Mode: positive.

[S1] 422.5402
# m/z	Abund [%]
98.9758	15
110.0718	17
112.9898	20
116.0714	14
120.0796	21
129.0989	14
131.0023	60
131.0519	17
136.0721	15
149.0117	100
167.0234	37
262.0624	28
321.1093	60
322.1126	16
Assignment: Unknown. Retention time: 49 s.

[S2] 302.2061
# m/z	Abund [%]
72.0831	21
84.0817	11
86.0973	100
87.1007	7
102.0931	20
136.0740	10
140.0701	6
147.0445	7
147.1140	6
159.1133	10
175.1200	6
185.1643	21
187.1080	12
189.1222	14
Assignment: C14H28N3O4+; most likely C14H27N3O4 as [M+H]+. No structure assigned. Confidence 0.90. Retention time: 52 s.
Fragment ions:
- 187.1080 C8H15N2O3+
- 185.1643 C10H21N2O+
- 159.1133 C7H15N2O2+
- 147.1140 C6H15N2O2+
- 147.0445 C9H7O2+
- 140.0701 C7H10NO2+
- 86.0973 C5H12N+
- 84.0817 C5H10N+

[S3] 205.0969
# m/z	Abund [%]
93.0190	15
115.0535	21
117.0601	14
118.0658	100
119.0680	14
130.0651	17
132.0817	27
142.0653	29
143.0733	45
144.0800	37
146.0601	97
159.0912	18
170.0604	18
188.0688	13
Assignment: Neutral formula C11H12N2O2 ([M+H]+); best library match Tryptophan, SMILES NC(Cc1c[nH]c2ccccc12)C(=O)O. Retention time: 55 s.
Fragment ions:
- 170.0604 C11H8NO+ (H2O + NH3 lost)
- 159.0912 C10H11N2+ tryptophan immonium
- 146.0601 C9H8NO+ (C2H5NO lost)
- 144.0800 C10H10N+ (CH3NO2 lost)
- 143.0733 C10H9N+•
- 142.0653 C10H8N+ (CH5NO2 lost)
- 132.0817 C9H10N+ (*Cc1c[nH]c2ccccc12)
- 130.0651 C9H8N+ indolylmethyl (quinolinium)
- 118.0658 C8H8N+ (*c1c[nH]c2ccccc12)
- 115.0535 C9H7+ (C2H6N2O2 lost)

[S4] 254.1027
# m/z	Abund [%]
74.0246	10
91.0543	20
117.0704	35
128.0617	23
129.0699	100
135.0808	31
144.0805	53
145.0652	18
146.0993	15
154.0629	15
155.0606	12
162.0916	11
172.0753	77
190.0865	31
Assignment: C12H16NO5+; most likely C12H15NO5 as [M+H]+. No structure assigned. Confidence 0.99. Retention time: 62 s.
Fragment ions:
- 190.0865 C11H12NO2+ (CH2O2 + H2O lost)
- 172.0753 C11H10NO+ (CH6O4 lost)
- 162.0916 C10H12NO+ (C2H4O4 lost)
- 154.0629 C8H10O3+•
- 145.0652 C10H9O+
- 144.0805 C10H10N+
- 135.0808 C9H11O+
- 129.0699 C10H9+
- 128.0617 C10H8+•
- 117.0704 C9H9+
- 91.0543 C7H7+
- 74.0246 C2H4NO2+
Possible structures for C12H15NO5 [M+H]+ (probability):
- 4-amino-2-benzyl-2-hydroxypentanedioic acid, NC(CC(O)(Cc1ccccc1)C(=O)O)C(=O)O, p=0.30
- NC(C(=O)O)C(O)C(Cc1ccccc1)C(=O)O (in silico), p=0.04
- 3-amino-2-hydroxy-2-(2-phenylethyl)butanedioic acid, NC(C(=O)O)C(O)(CCc1ccccc1)C(=O)O, p=0.04
- other, p=0.62

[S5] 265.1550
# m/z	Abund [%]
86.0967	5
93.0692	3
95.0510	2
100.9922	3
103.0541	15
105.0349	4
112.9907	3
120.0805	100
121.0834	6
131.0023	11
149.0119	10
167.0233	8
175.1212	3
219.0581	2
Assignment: C14H21N2O3+; most likely C14H20N2O3 as [M+H]+. No structure assigned. Confidence 0.99. Retention time: 97 s.
Fragment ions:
- 120.0805 C8H10N+
- 103.0541 C8H7+
- 86.0967 C5H12N+

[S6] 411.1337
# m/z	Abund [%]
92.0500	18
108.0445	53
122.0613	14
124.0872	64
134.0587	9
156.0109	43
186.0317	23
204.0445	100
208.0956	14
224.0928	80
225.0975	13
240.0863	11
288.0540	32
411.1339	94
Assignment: C17H23N4O6S+; most likely C17H22N4O6S as [M+H]+. No structure assigned. Confidence 0.93. Retention time: 103 s.
Fragment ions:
- 411.1339 C17H23N4O6S+ precursor
- 288.0540 C11H14NO6S+
- 240.0863 C11H14NO5+
- 224.0928 C11H14NO4+
- 208.0956 C9H12N4O2+•
- 156.0109 C6H6NO2S+
- 124.0872 C6H10N3+
- 108.0445 C6H6NO+
- 92.0500 C6H6N+
Possible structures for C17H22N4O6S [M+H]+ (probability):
- Cc1cc(C)nc(NS(=O)(=O)c2ccc(NC3OCC(O)C(O)C3O)cc2)n1 (in silico), p=0.16
- Cc1cc(C)nc(NS(=O)(=O)c2ccc(NC3OC(CO)C(O)C3O)cc2)n1 (in silico), p=0.04
- other, p=0.80

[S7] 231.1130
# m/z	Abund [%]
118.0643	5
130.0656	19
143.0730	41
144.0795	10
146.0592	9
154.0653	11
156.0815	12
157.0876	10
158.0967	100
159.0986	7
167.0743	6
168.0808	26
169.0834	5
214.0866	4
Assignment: C13H14N2O2, seen as [M+H]+. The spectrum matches Tetrahydroharman-3-carboxylic acid, C1(C(=O)O)Cc2c([nH]c3ccccc23)C(C)N1 (MSI level 2). Retention time: 111 s.
Fragment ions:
- 214.0866 C13H12NO2+ (NH3 lost)
- 168.0808 C12H10N+ (CH5NO2 lost)
- 158.0967 C11H12N+ (C2H3NO2 lost)
- 156.0815 C11H10N+ (C2H5NO2 lost)
- 154.0653 C11H8N+ (C2H7NO2 lost)
- 146.0592 C9H8NO+ (C4H7NO lost)
- 143.0730 C10H9N+•
- 130.0656 C9H8N+ indolylmethyl (quinolinium)
- 118.0643 C8H8N+

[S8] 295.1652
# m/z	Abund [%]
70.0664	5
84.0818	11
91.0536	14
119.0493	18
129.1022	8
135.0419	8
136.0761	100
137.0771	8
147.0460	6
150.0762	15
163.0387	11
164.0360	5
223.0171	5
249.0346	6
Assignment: [M+H]+ of C15H22N2O4: H-Tyr-Leu-OH, CC(C)CC(NC(=O)C(N)Cc1ccc(O)cc1)C(=O)O, or an isomer much like it. Class: Carboxylic acids and derivatives. Confidence 0.90. Retention time: 122 s.
Fragment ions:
- 163.0387 C9H7O3+
- 150.0762 C5H12NO4+
- 136.0761 C8H10NO+
- 129.1022 C6H13N2O+
- 119.0493 C8H7O+
- 91.0536 C7H7+
- 84.0818 C5H10N+
Possible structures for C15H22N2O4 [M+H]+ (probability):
- H-Tyr-Leu-OH, CC(C)CC(NC(=O)C(N)Cc1ccc(O)cc1)C(=O)O, p=0.27
- H-Tyr-Ile-OH, CCC(C)C(NC(=O)C(N)Cc1ccc(O)cc1)C(=O)O, p=0.09
- other, p=0.64

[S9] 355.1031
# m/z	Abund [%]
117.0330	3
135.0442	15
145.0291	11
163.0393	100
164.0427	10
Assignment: [M+H]+ of Chlorogenic Acid (C16H18O9); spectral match. O=C(C=Cc1ccc(O)c(O)c1)OC1CC(O)(C(=O)O)CC(O)C1O The spectrum does not separate it from Cryptochlorogenic acid (O=C(C=Cc1ccc(O)c(O)c1)OC1C(O)CC(O)(C(=O)O)CC1O). Retention time: 129 s.
Fragment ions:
- 163.0393 C9H7O3+
- 145.0291 C9H5O2+
- 135.0442 C8H7O2+
- 117.0330 C8H5O+

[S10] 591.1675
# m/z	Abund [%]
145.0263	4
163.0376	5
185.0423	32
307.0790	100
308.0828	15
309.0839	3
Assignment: Composition C26H32NaO14+; not identified further. Confidence 0.96. Retention time: 130 s.
Fragment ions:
- 307.0790 C13H16NaO7+
- 185.0423 C6H10NaO5+
- 163.0376 C7H8NaO3+
- 145.0263 C7H6NaO2+

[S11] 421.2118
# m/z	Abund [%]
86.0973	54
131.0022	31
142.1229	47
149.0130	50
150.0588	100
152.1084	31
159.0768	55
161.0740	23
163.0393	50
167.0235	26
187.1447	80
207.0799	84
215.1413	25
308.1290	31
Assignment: C17H33N4O6S+; most likely C17H32N4O6S as [M+H]+. No structure assigned. Confidence 0.98. Retention time: 133 s.
Fragment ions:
- 215.1413 C13H17N3+•
- 187.1447 C9H19N2O2+
- 163.0393 C9H7O3+
- 161.0740 C6H13N2OS+
- 159.0768 C6H11N2O3+
- 150.0588 C5H12NO2S+
- 142.1229 C8H16NO+
- 86.0973 C5H12N+
Possible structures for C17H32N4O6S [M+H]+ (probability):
- CSCCC(NC(=O)CNC(=O)C(NC(=O)C(N)CC(C)C)C(C)O)C(=O)O (in silico), p=0.06
- CCC(C)C(N)C(=O)NC(C(=O)NCC(=O)NC(CCSC)C(=O)O)C(C)O (in silico), p=0.04
- other, p=0.90

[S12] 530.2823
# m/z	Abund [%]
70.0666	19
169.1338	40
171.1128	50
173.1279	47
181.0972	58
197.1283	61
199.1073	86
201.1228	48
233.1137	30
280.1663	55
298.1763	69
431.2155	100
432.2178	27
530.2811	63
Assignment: C23H40N5O9+; most likely C23H39N5O9 as [M+H]+. No structure assigned. Class: Polypeptides. Confidence 0.99. Retention time: 134 s.
Fragment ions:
- 530.2811 C23H40N5O9+ precursor
- 298.1763 C14H24N3O4+
- 280.1663 C14H22N3O3+
- 233.1137 C9H17N2O5+
- 201.1228 C9H17N2O3+
- 199.1073 C9H15N2O3+
- 197.1283 C10H17N2O2+
- 181.0972 C9H13N2O2+
- 173.1279 C8H17N2O2+
- 171.1128 C8H15N2O2+
- 169.1338 C9H17N2O+
Possible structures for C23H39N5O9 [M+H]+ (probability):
- CC(C)C(N)C(=O)N1CCCC1C(=O)NC(C(=O)NC(C(=O)NC(CC(=O)O)C(=O)O)C(C)C)C(C)O (in silico), p=0.19
- other, p=0.81

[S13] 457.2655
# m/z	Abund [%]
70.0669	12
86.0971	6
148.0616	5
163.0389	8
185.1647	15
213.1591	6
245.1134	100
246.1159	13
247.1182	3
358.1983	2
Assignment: Composition C21H37N4O7+; not identified further. Confidence 1.00. Retention time: 136 s.
Fragment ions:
- 245.1134 C10H17N2O5+
- 213.1591 C11H21N2O2+
- 185.1647 C10H21N2O+
- 163.0389 C9H7O3+
- 148.0616 C5H10NO4+
- 86.0971 C5H12N+

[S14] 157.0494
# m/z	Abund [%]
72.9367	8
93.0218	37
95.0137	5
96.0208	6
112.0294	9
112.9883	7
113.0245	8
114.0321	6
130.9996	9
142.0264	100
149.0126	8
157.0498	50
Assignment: C7H9O4+; most likely C7H8O4 as [M+H]+. No structure assigned. Confidence 0.98. Retention time: 136 s.
Fragment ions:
- 157.0498 C7H9O4+ precursor
- 142.0264 C6H6O4+•
- 95.0137 C5H3O2+ (C2H6O2 lost)
Possible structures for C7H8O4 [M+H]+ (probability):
- 2,3-dimethoxypyran-4-one, COc1occc(=O)c1OC, p=0.17
- 5-hydroxy-3-methoxy-2-methylpyran-4-one, COc1c(C)occ(O)c1=O (in silico), p=0.04
- other, p=0.79

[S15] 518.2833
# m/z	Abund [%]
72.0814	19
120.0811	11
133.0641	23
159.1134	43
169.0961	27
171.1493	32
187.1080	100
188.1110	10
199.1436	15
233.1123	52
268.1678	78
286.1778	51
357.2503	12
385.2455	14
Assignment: C22H40N5O9+; most likely C22H39N5O9 as [M+H]+. No structure assigned. Confidence 0.99. Retention time: 140 s.
Fragment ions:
- 385.2455 C18H33N4O5+
- 357.2503 C17H33N4O4+
- 199.1436 C10H19N2O2+
- 187.1080 C8H15N2O3+
- 171.1493 C9H19N2O+
- 169.0961 C6H11N5O+•
- 159.1134 C7H15N2O2+
- 133.0641 C9H9O+
- 120.0811 C8H10N+
- 72.0814 C4H10N+
Possible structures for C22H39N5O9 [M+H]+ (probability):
- CC(C)C(N)C(=O)NC(CO)C(=O)NC(C(=O)NC(C(=O)NC(CC(=O)O)C(=O)O)C(C)C)C(C)C (in silico), p=0.11
- CC(C)C(NC(=O)C(N)CO)C(=O)NC(C(=O)NC(C(=O)NC(CC(=O)O)C(=O)O)C(C)C)C(C)C (in silico), p=0.05
- other, p=0.84

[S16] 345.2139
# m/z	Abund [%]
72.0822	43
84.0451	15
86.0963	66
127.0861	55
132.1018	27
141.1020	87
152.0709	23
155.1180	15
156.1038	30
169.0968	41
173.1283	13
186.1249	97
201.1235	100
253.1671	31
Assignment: C15H29N4O5+; most likely C15H28N4O5 as [M+H]+. No structure assigned. Confidence 0.95. Retention time: 141 s.
Fragment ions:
- 201.1235 C9H17N2O3+
- 173.1283 C8H17N2O2+
- 169.0968 C8H13N2O2+
- 155.1180 C8H15N2O+
- 152.0709 C8H10NO2+
- 141.1020 C7H13N2O+
- 132.1018 C6H14NO2+
- 127.0861 C6H11N2O+
- 86.0963 C5H12N+
- 84.0451 C4H6NO+
Possible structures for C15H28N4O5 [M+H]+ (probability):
- Asn-Val-Leu, CC(C)CC(NC(=O)C(NC(=O)C(N)CC(N)=O)C(C)C)C(=O)O, p=0.19
- Asn-Val-Ile, CCC(C)C(NC(=O)C(NC(=O)C(N)CC(N)=O)C(C)C)C(=O)O, p=0.05
- other, p=0.76

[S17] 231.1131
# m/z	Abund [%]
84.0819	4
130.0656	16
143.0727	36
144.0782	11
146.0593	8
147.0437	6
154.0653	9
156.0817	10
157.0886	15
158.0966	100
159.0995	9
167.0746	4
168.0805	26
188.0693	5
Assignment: Neutral formula C13H14N2O2 ([M+H]+); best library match Tetrahydroharman-3-carboxylic acid, SMILES CC1NC(C(=O)O)Cc2c1[nH]c1ccccc21. Retention time: 145 s.
Fragment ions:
- 168.0805 C12H10N+ (CH5NO2 lost)
- 158.0966 C11H12N+ (C2H3NO2 lost)
- 157.0886 C11H11N+•
- 156.0817 C11H10N+ (C2H5NO2 lost)
- 154.0653 C11H8N+ (C2H7NO2 lost)
- 146.0593 C9H8NO+ (C4H7NO lost)
- 143.0727 C10H9N+•
- 130.0656 C9H8N+ indolylmethyl (quinolinium)

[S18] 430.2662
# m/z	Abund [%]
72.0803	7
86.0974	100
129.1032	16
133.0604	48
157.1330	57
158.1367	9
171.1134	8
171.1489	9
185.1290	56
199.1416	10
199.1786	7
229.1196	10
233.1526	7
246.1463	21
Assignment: C19H36N5O6+; most likely C19H35N5O6 as [M+H]+. No structure assigned. Confidence 0.97. Retention time: 146 s.
Fragment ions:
- 185.1290 C9H17N2O2+
- 171.1489 C9H19N2O+
- 171.1134 C8H15N2O2+
- 157.1330 C8H17N2O+
- 133.0604 C4H9N2O3+
- 129.1032 C6H13N2O+
- 86.0974 C5H12N+
- 72.0803 C4H10N+

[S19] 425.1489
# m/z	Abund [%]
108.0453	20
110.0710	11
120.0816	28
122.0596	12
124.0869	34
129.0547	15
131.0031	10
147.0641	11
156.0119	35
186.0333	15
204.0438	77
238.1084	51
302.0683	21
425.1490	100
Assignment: C18H25N4O6S+; most likely C18H24N4O6S as [M+H]+. No structure assigned. Confidence 0.92. Retention time: 152 s.
Fragment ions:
- 425.1490 C18H25N4O6S+ precursor
- 302.0683 C10H14N4O5S+•
- 238.1084 C12H16NO4+
- 156.0119 C6H6NO2S+
- 129.0547 C6H9O3+
- 124.0869 C6H10N3+
- 122.0596 C7H8NO+
- 120.0816 C8H10N+
- 110.0710 C5H8N3+
- 108.0453 C6H6NO+
Possible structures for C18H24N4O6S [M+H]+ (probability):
- Cc1cc(C)nc(NS(=O)(=O)c2ccc(NC3OC(C)C(O)C(O)C3O)cc2)n1 (in silico), p=0.22
- other, p=0.78

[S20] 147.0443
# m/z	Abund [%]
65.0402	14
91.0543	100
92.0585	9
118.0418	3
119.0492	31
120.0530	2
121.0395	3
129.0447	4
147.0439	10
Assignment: Composition C9H7O2+; not identified further. Confidence 1.00. Retention time: 162 s.
Fragment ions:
- 147.0439 C9H7O2+ precursor
- 119.0492 C8H7O+ (CO lost)
- 91.0543 C7H7+ (C2O2 lost)

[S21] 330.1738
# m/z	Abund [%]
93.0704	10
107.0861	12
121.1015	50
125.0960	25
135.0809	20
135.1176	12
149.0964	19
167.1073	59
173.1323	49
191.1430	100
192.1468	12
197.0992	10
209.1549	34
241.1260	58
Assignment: Composition C16H28NO4S+; not identified further. Confidence 1.00. Retention time: 168 s.
Fragment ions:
- 241.1260 C13H21O2S+ (C3H7NO2 lost)
- 197.0992 C11H17OS+
- 191.1430 C13H19O+
- 173.1323 C13H17+
- 167.1073 C10H15O2+
- 149.0964 C10H13O+
- 135.1176 C10H15+
- 135.0809 C9H11O+
- 125.0960 C8H13O+
- 121.1015 C9H13+
- 107.0861 C8H11+
- 93.0704 C7H9+

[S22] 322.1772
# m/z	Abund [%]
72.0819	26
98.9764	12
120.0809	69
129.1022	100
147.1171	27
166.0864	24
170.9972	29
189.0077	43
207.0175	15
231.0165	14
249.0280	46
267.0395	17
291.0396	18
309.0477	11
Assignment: C16H24N3O4+; most likely C16H23N3O4 as [M+H]+. No structure assigned. Confidence 0.97. Retention time: 169 s.
Fragment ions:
- 166.0864 C9H12NO2+
- 147.1171 C11H15+
- 129.1022 C6H13N2O+
- 120.0809 C8H10N+

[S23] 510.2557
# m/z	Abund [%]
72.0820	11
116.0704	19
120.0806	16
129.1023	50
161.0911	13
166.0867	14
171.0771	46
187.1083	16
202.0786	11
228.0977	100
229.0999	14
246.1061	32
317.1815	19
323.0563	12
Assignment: C23H36N5O8+; most likely C23H35N5O8 as [M+H]+. No structure assigned. Class: Polypeptides. Confidence 0.91. Retention time: 175 s.
Fragment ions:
- 317.1815 C13H25N4O5+
- 228.0977 C9H14N3O4+
- 187.1083 C8H15N2O3+
- 171.0771 C7H11N2O3+
- 166.0867 C9H12NO2+
- 129.1023 C6H13N2O+
- 120.0806 C8H10N+
- 116.0704 C5H10NO2+
Possible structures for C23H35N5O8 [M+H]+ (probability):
- CC(C)C(NC(=O)CNC(=O)C(NC(=O)C(N)CO)C(C)O)C(=O)NC(Cc1ccccc1)C(=O)O (in silico), p=0.15
- other, p=0.85

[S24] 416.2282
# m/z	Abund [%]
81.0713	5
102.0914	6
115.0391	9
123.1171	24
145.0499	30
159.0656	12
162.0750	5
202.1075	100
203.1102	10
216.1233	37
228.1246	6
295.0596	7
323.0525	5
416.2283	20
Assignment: C20H34NO8+; most likely C20H33NO8 as [M+H]+. No structure assigned. Confidence 0.92. Retention time: 176 s.
Fragment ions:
- 416.2283 C20H34NO8+ precursor
- 216.1233 C10H18NO4+
- 202.1075 C9H16NO4+
- 159.0656 C7H11O4+
- 145.0499 C6H9O4+
- 123.1171 C9H15+
- 115.0391 C5H7O3+
- 102.0914 C5H12NO+
Possible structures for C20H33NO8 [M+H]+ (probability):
- COC(=O)CCC(=O)OC1CC(C)(C)N(CCOC(=O)CCC(=O)O)C(C)(C)C1 (in silico), p=0.21
- other, p=0.79

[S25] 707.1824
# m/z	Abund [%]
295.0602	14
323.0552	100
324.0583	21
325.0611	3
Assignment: Ion formula probably C32H35O18+. Confidence 0.80. Retention time: 177 s.
Fragment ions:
- 323.0552 C18H11O6+
- 295.0602 C17H11O5+

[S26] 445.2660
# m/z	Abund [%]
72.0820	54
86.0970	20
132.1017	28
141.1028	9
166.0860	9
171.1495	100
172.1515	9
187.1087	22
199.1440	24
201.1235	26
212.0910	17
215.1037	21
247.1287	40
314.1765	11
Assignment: C20H37N4O7+; most likely C20H36N4O7 as [M+H]+. No structure assigned. Confidence 0.98. Retention time: 178 s.
Fragment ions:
- 314.1765 C19H24NO3+
- 247.1287 C10H19N2O5+
- 215.1037 C9H15N2O4+
- 201.1235 C9H17N2O3+
- 199.1440 C10H19N2O2+
- 187.1087 C8H15N2O3+
- 171.1495 C9H19N2O+
- 166.0860 C9H12NO2+
- 141.1028 C7H13N2O+
- 132.1017 C6H14NO2+
- 86.0970 C5H12N+
Possible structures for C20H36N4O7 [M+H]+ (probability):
- CC(C)CC(NC(=O)C(CC(=O)O)NC(=O)C(NC(=O)C(N)C(C)C)C(C)C)C(=O)O (in silico), p=0.16
- CCC(C)C(NC(=O)C(CC(=O)O)NC(=O)C(NC(=O)C(N)C(C)C)C(C)C)C(=O)O (in silico), p=0.05
- other, p=0.79

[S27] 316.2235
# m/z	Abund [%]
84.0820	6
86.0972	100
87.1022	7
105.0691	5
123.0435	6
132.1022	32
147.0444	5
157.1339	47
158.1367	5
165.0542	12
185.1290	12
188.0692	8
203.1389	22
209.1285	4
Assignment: C15H30N3O4+; most likely C15H29N3O4 as [M+H]+. No structure assigned. Confidence 0.94. Retention time: 178 s.
Fragment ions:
- 203.1389 C9H19N2O3+
- 185.1290 C9H17N2O2+
- 165.0542 C9H9O3+
- 157.1339 C8H17N2O+
- 147.0444 C9H7O2+
- 132.1022 C6H14NO2+
- 123.0435 C7H7O2+
- 105.0691 C8H9+
- 86.0972 C5H12N+
Possible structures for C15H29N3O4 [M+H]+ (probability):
- Ala-Ile-Ile, CCC(C)C(NC(=O)C(NC(=O)C(C)N)C(C)CC)C(=O)O, p=0.08
- Ala-Ile-Leu, CCC(C)C(NC(=O)C(C)N)C(=O)NC(CC(C)C)C(=O)O, p=0.06
- Ala-Leu-Ile, CCC(C)C(NC(=O)C(CC(C)C)NC(=O)C(C)N)C(=O)O, p=0.05
- Ala-Leu-Leu, CC(C)CC(NC(=O)C(CC(C)C)NC(=O)C(C)N)C(=O)O, p=0.03
- other, p=0.78

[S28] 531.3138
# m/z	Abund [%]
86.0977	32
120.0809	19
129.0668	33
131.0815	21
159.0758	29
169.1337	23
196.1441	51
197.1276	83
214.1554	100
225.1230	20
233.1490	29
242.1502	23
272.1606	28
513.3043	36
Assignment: C23H43N6O8+; most likely C23H42N6O8 as [M+H]+. No structure assigned. Confidence 0.95. Retention time: 180 s.
Fragment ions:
- 513.3043 C23H41N6O7+ (H2O lost)
- 272.1606 C12H22N3O4+
- 242.1502 C11H20N3O3+
- 233.1490 C10H21N2O4+
- 225.1230 C11H17N2O3+
- 214.1554 C10H20N3O2+
- 197.1276 C8H15N5O+•
- 196.1441 C10H18N3O+
- 169.1337 C9H17N2O+
- 159.0758 C6H11N2O3+
- 131.0815 C5H11N2O2+
- 129.0668 C5H9N2O2+
- 120.0809 C8H10N+

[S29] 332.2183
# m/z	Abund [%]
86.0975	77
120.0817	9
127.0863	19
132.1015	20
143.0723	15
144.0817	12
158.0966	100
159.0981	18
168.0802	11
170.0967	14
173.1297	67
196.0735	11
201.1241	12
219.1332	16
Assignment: Composition C15H30N3O5+; not identified further. Confidence 0.99. Retention time: 183 s.
Fragment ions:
- 201.1241 C9H17N2O3+
- 170.0967 C12H12N+
- 168.0802 C12H10N+
- 158.0966 C11H12N+
- 144.0817 C10H10N+
- 143.0723 C10H9N+•
- 132.1015 C6H14NO2+
- 127.0863 C6H11N2O+
- 120.0817 C8H10N+

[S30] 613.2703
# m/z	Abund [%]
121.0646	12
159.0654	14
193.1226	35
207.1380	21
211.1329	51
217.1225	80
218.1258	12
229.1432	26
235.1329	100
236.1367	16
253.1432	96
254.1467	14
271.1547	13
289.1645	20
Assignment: Composition C26H45O16+; not identified further. Class: Fatty Acyls. Confidence 0.97. Retention time: 184 s.
Fragment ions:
- 289.1645 C14H25O6+
- 271.1547 C14H23O5+
- 253.1432 C14H21O4+
- 235.1329 C14H19O3+
- 229.1432 C12H21O4+
- 217.1225 C14H17O2+
- 211.1329 C12H19O3+
- 207.1380 C13H19O2+
- 193.1226 C12H17O2+
- 159.0654 C7H11O4+
- 121.0646 C8H9O+

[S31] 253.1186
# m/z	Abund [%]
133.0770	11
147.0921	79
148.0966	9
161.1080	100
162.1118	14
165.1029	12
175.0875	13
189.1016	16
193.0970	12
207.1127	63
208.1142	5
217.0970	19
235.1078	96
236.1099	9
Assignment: C12H17N2O4+; most likely C12H16N2O4 as [M+H]+. No structure assigned. Class: Diazines. Confidence 1.00. Retention time: 186 s.
Fragment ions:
- 235.1078 C12H15N2O3+ (H2O lost)
- 217.0970 C12H13N2O2+ (2 H2O lost)
- 207.1127 C11H15N2O2+ (CH2O2 lost)
- 193.0970 C10H13N2O2+ (C2H4O2 lost)
- 189.1016 C11H13N2O+ (CH2O2 + H2O lost)
- 175.0875 C10H11N2O+ (C2H6O3 lost)
- 165.1029 C9H13N2O+ (C3H4O3 lost)
- 161.1080 C10H13N2+ (C2H4O4 lost)
- 147.0921 C9H11N2+
- 133.0770 C8H9N2+
Possible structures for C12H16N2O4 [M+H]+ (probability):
- 3-ethyl-2,5-pyrazinedipropanoic acid, CCc1nc(CCC(=O)O)cnc1CCC(=O)O, p=0.43
- Cc1nc(CCC(=O)O)c(C)nc1CCC(=O)O, p=0.11
- O=C(O)CCCc1cnc(CCCC(=O)O)cn1 (in silico), p=0.03
- other, p=0.43

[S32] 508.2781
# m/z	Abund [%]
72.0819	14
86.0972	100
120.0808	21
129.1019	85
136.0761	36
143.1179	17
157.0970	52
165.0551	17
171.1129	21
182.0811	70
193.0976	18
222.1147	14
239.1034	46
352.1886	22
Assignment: C24H38N5O7+; most likely C24H37N5O7 as [M+H]+. No structure assigned. Class: Polypeptides. Confidence 0.97. Retention time: 189 s.
Fragment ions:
- 352.1886 C19H28O6+•
- 239.1034 C11H15N2O4+
- 222.1147 C15H14N2+•
- 193.0976 C10H13N2O2+
- 182.0811 C9H12NO3+
- 171.1129 C8H15N2O2+
- 165.0551 C9H9O3+
- 157.0970 C7H13N2O2+
- 143.1179 C7H15N2O+
- 136.0761 C8H10NO+
- 129.1019 C6H13N2O+
- 120.0808 C8H10N+
- 86.0972 C5H12N+

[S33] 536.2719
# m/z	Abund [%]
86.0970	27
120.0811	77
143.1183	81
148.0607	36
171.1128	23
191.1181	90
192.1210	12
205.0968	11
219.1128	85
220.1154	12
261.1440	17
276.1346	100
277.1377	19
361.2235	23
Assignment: C25H38N5O8+; most likely C25H37N5O8 as [M+H]+. No structure assigned. Class: Polypeptides. Confidence 1.00. Retention time: 191 s.
Fragment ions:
- 276.1346 C14H18N3O3+
- 261.1440 C11H21N2O5+
- 219.1128 C12H15N2O2+
- 205.0968 C11H13N2O2+
- 191.1181 C11H15N2O+
- 171.1128 C8H15N2O2+
- 148.0607 C5H10NO4+
- 143.1183 C7H15N2O+
- 120.0811 C8H10N+
- 86.0970 C5H12N+
Possible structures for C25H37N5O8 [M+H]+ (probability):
- CC(C)CC(NC(=O)CNC(=O)C(Cc1ccccc1)NC(=O)C(C)N)C(=O)NC(CCC(=O)O)C(=O)O (in silico), p=0.06
- CCC(C)C(NC(=O)CNC(=O)C(Cc1ccccc1)NC(=O)C(C)N)C(=O)NC(CCC(=O)O)C(=O)O (in silico), p=0.05
- other, p=0.89

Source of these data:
Species: Malus domestica
MS platform: maXis
This injection: strain: Ribston Pippin; material: apple cider
Repository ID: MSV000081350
